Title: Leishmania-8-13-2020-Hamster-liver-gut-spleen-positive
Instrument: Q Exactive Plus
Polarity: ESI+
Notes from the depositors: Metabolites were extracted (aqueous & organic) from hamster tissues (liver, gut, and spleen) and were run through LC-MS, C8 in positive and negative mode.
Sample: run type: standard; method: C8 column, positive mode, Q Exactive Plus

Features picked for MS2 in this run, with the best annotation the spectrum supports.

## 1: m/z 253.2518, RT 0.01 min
55.055 0.335 C4H7+ loss of C13H26O; 67.055 0.483 C5H7+ loss of C12H26O; 69.070 0.223 C5H9+ loss of C12H24O; 71.050 0.139 C4H7O+ loss of C13H26; 81.070 0.993 C6H9+ loss of C11H24O; 83.086 0.554 C6H11+ loss of C11H22O; 95.086 1.000 C7H11+ loss of C10H22O; 97.102 0.302 C7H13+ loss of C10H20O; 109.101 0.580 C8H13+ loss of C9H20O; 123.117 0.168 C9H15+ loss of C8H18O
Composition C17H33O+; not identified further. Estimated probability 1.00.

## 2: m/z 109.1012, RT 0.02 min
53.039 0.037; 55.055 0.079 C4H7+ loss of C4H6; 65.039 0.032; 67.055 1.000 C5H7+ loss of C3H6; 69.070 0.031; 79.055 0.087 C6H7+ loss of C2H6; 81.034 0.107; 81.070 0.325 C6H9+ loss of C2H4; 107.086 0.032; 109.101 0.577 C8H13+ precursor
Composition C8H13+; not identified further. Estimated probability 1.00.

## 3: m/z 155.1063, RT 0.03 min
55.055 0.235 C4H7+ loss of C5H8O2; 57.034 0.361 C3H5O+ loss of C6H10O; 57.071 0.200 C4H9+ loss of C5H6O2; 67.055 1.000 C5H7+ loss of C4H8O2; 71.050 0.138 C4H7O+ loss of C5H8O; 81.034 0.115 C5H5O+ loss of C4H10O; 81.070 0.320 C6H9+ loss of C3H6O2; 85.029 0.101 C4H5O2+ loss of C5H10; 95.086 0.381 C7H11+ loss of C2H4O2; 109.101 0.341 C8H13+ loss of CH2O2
Ion C9H15O2+, likely [M+H]+ of C9H14O2; structure open. Estimated probability 0.84.

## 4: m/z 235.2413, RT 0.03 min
55.055 0.119 C4H7+ loss of C13H24; 57.071 0.165 C4H9+ loss of C13H22; 67.055 0.549 C5H7+ loss of C12H24; 69.071 0.149 C5H9+ loss of C12H22; 81.070 1.000 C6H9+ loss of C11H22; 83.086 0.132 C6H11+ loss of C11H20; 95.086 0.895 C7H11+ loss of C10H20; 109.102 0.539 C8H13+ loss of C9H18; 123.117 0.152 C9H15+ loss of C8H16; 235.242 0.166 C17H31+ precursor
Composition C17H31+; not identified further. Estimated probability 1.00.
Chance of each structure: heptadeca-8,10-dien-7-ol, CCCCCCC=CC=CC(O)CCCCCC as [M+H-H2O]+: 14%; heptadeca-9,11-dien-8-ol, CCCCCC=CC=CC(O)CCCCCCC as [M+H-H2O]+: 14%; heptadeca-7,9-dien-6-ol, CCCCCCCC=CC=CC(O)CCCCC as [M+H-H2O]+: 13%; 3Z,6Z,9Z-Heptadecatriene, CCC=CCC=CCC=CCCCCCCC as [M+H]+: 8%; none of these: 51%

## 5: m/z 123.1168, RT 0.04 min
53.039 0.048 C4H5+ loss of C5H10; 55.055 0.055 C4H7+ loss of C5H8; 65.039 0.031; 67.055 0.382 C5H7+ loss of C4H8; 79.055 0.385 C6H7+ loss of C3H8; 81.070 1.000 C6H9+ loss of C3H6; 95.050 0.438; 95.086 0.119 C7H11+ loss of C2H4; 105.034 0.045; 123.117 0.202 C9H15+ precursor
Composition C9H15+; not identified further. Estimated probability 0.98. Co-elutes with 1, which gives this ion as a fragment: possibly formed in the source.

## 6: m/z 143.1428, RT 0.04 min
55.055 0.665 C4H7+ loss of C5H12O; 69.034 0.152; 69.070 1.000 C5H9+ loss of C4H10O; 73.029 0.477; 79.055 0.213; 81.070 0.208 C6H9+ loss of C3H10O; 83.050 0.274; 83.086 0.422 C6H11+ loss of C3H8O; 97.065 0.241; 97.101 0.217 C7H13+ loss of C2H6O
Ion C9H19O+, likely [M+H]+ of C9H18O; structure open. Estimated probability 0.95.

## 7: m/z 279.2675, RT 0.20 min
57.071 0.406 C4H9+; 67.055 0.866 C5H7+; 79.055 0.588 C6H7+; 81.070 1.000 C6H9+ loss of C13H26O; 93.070 0.583 C7H9+ loss of C12H26O; 95.086 0.777 C7H11+ loss of C12H24O; 109.101 0.469 C8H13+ loss of C11H22O; 121.101 0.603 C9H13+ loss of C10H22O; 135.117 0.473 C10H15+ loss of C9H20O; 149.023 0.922
Composition C19H35O+; not identified further. Estimated probability 1.00.

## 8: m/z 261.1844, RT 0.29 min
57.071 0.394 C4H9+; 79.055 0.043 C6H7+ loss of C11H18O2; 84.960 0.045; 93.070 0.054 C7H9+ loss of C10H16O2; 95.086 0.042 C7H11+ loss of C10H14O2; 121.101 0.070 C9H13+ loss of C8H12O2; 205.122 0.101 C13H17O2+ loss of C4H8; 219.174 0.044 C15H23O+ loss of C2H2O; 237.909 0.061; 261.184 1.000 C17H25O2+ precursor
Composition C17H25O2+; not identified further. Estimated probability 0.97.
Chance of each structure for C17H24O2 [M+H]+: CC(=O)c1cc(C(C)(C)C)c(C=O)c(C(C)(C)C)c1 (in silico): 10%; CC(C)(C)c1oc(C(C)(C)C)c2c1CC1CC(=O)C21: 8%; CC(=O)C=C1C=C(C(C)(C)C)C(=O)C(C(C)(C)C)=C1: 4%; 3-(3,5-ditert-butyl-4-hydroxyphenyl)prop-1-en-1-one, CC(C)(C)c1cc(CC=C=O)cc(C(C)(C)C)c1O: 4%; 4-(2,6-ditert-butylpyran-4-ylidene)but-2-enal, CC(C)(C)C1=CC(=CC=CC=O)C=C(C(C)(C)C)O1: 4%; none of these: 70%

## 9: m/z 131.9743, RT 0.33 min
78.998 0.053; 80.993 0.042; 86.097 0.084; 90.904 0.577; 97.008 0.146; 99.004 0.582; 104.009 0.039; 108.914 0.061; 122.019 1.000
Not annotated.

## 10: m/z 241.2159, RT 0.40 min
55.055 0.493 C4H7+ loss of C11H22O2; 57.071 0.559 C4H9+ loss of C11H20O2; 67.055 0.503 C5H7+ loss of C10H22O2; 69.071 0.792 C5H9+ loss of C10H20O2; 81.070 0.817 C6H9+ loss of C9H20O2; 83.086 0.429 C6H11+ loss of C9H18O2; 93.070 0.407 C7H9+ loss of C8H20O2; 95.086 0.682 C7H11+ loss of C8H18O2; 109.102 0.458 C8H13+ loss of C7H16O2; 241.216 1.000 C15H29O2+ precursor
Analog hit: FA 14:1 | [M+H]+ | delta +14.0157 | +CH2. Formula C15H28O2, [M+H]+. Reads as one more CH2 (methylated form or homolog). The scaffold is a hypothesis.

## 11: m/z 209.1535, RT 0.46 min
67.055 0.366 C5H7+ loss of C8H14O2; 69.071 0.372 C5H9+ loss of C8H12O2; 79.055 0.384 C6H7+ loss of C7H14O2; 81.070 0.422 C6H9+ loss of C7H12O2; 93.070 0.422 C7H9+ loss of C6H12O2; 95.086 0.341 C7H11+ loss of C6H10O2; 107.086 0.448 C8H11+ loss of C5H10O2; 121.101 0.342 C9H13+ loss of C4H8O2; 135.117 0.302 C10H15+ loss of C3H6O2; 209.153 1.000 C13H21O2+ precursor
Composition C13H21O2+; not identified further. Estimated probability 1.00.

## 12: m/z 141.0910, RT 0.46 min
67.055 0.368 C5H7+ loss of C3H6O2; 71.050 0.188 C4H7O+ loss of C4H6O; 81.070 0.286 C6H9+ loss of C2H4O2; 95.049 0.261 C6H7O+ loss of C2H6O; 95.086 1.000 C7H11+ loss of CH2O2; 97.065 0.493 C6H9O+ loss of C2H4O; 112.967 0.196; 116.973 0.248; 123.081 0.190 C8H11O+ loss of H2O; 141.091 0.299 C8H13O2+ precursor
Composition C8H13O2+; not identified further. Estimated probability 1.00.

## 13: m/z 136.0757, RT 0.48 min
91.055 1.000 C7H7+ loss of CH3NO; 105.034 0.032; 118.065 0.043 C8H8N+ loss of H2O; 136.076 0.242 C8H10NO+ precursor
Composition C8H10NO+; not identified further. Estimated probability 1.00.

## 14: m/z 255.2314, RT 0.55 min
55.055 0.703 C4H7+; 57.071 0.813 C4H9+ loss of C12H22O2; 69.071 1.000 C5H9+ loss of C11H22O2; 71.086 0.475 C5H11+ loss of C11H20O2; 81.070 0.834 C6H9+ loss of C10H22O2; 83.086 0.729 C6H11+ loss of C10H20O2; 95.086 0.673 C7H11+ loss of C9H20O2; 97.102 0.569 C7H13+ loss of C9H18O2; 219.211 0.566 C16H27+ loss of 2 H2O; 255.232 0.545 C16H31O2+ precursor
Composition C16H31O2+; not identified further. Class: Fatty Acyls. Estimated probability 1.00.

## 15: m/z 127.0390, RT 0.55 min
53.039 0.048 C4H5+ loss of C2H2O3; 67.055 0.050; 71.050 0.044 C4H7O+ loss of C2O2; 81.034 0.179 C5H5O+ loss of CH2O2; 81.070 0.196; 84.960 0.052; 85.029 0.052 C4H5O2+ loss of C2H2O; 109.029 0.399 C6H5O2+ loss of H2O; 109.065 0.052; 127.039 1.000 C6H7O3+ precursor
Composition C6H7O3+; not identified further. Estimated probability 1.00.

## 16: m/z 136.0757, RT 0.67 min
55.935 0.034; 58.029 0.035; 91.055 1.000 C7H7+ loss of CH3NO; 105.034 0.036; 118.066 0.032; 136.076 0.260 C8H10NO+ precursor
Composition C8H10NO+; not identified further. Class: Benzene and substituted derivatives. Estimated probability 1.00.

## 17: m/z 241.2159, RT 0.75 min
55.055 0.415 C4H7+ loss of C11H22O2; 57.071 0.447 C4H9+ loss of C11H20O2; 67.055 0.358 C5H7+ loss of C10H22O2; 69.071 0.649 C5H9+ loss of C10H20O2; 81.070 0.607 C6H9+ loss of C9H20O2; 83.086 0.397 C6H11+ loss of C9H18O2; 93.071 0.352 C7H9+ loss of C8H20O2; 95.086 0.528 C7H11+ loss of C8H18O2; 109.102 0.419 C8H13+ loss of C7H16O2; 241.216 1.000 C15H29O2+ precursor
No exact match. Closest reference: 16-hydroxypalmitic acid, O=C(O)CCCCCCCCCCCCCCCO ([M+H-H2O]+ 255.2319), shifted by -14.0157 (-CH2). That gives C15H29O2+. The scaffold is a hypothesis.

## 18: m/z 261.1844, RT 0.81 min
57.071 0.382 C4H9+; 67.055 0.047 C5H7+ loss of C12H18O2; 79.055 0.049 C6H7+ loss of C11H18O2; 81.070 0.048 C6H9+ loss of C11H16O2; 93.070 0.057 C7H9+ loss of C10H16O2; 121.101 0.081 C9H13+ loss of C8H12O2; 135.117 0.055 C10H15+ loss of C7H10O2; 205.122 0.090 C13H17O2+ loss of C4H8; 237.908 0.057; 261.185 1.000 C17H25O2+ precursor
Composition C17H25O2+; not identified further. Estimated probability 0.99.

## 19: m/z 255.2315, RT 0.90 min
55.055 0.695 C4H7+; 57.071 0.786 C4H9+ loss of C12H22O2; 69.071 1.000 C5H9+ loss of C11H22O2; 81.070 0.605 C6H9+ loss of C10H22O2; 83.086 0.775 C6H11+ loss of C10H20O2; 93.070 0.506 C7H9+ loss of C9H22O2; 95.086 0.582 C7H11+ loss of C9H20O2; 97.101 0.511 C7H13+ loss of C9H18O2; 219.211 0.555 C16H27+ loss of 2 H2O; 255.232 0.439 C16H31O2+ precursor
Composition C16H31O2+; not identified further. Class: Fatty Acyls. Estimated probability 1.00.

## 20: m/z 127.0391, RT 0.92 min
53.039 0.048 C4H5+ loss of C2H2O3; 71.050 0.052 C4H7O+ loss of C2O2; 79.055 0.039; 81.034 0.165 C5H5O+ loss of CH2O2; 81.070 0.189; 84.960 0.046; 85.029 0.048 C4H5O2+ loss of C2H2O; 109.029 0.418 C6H5O2+ loss of H2O; 109.065 0.041; 127.039 1.000 C6H7O3+ precursor
Composition C6H7O3+; not identified further. Estimated probability 1.00.
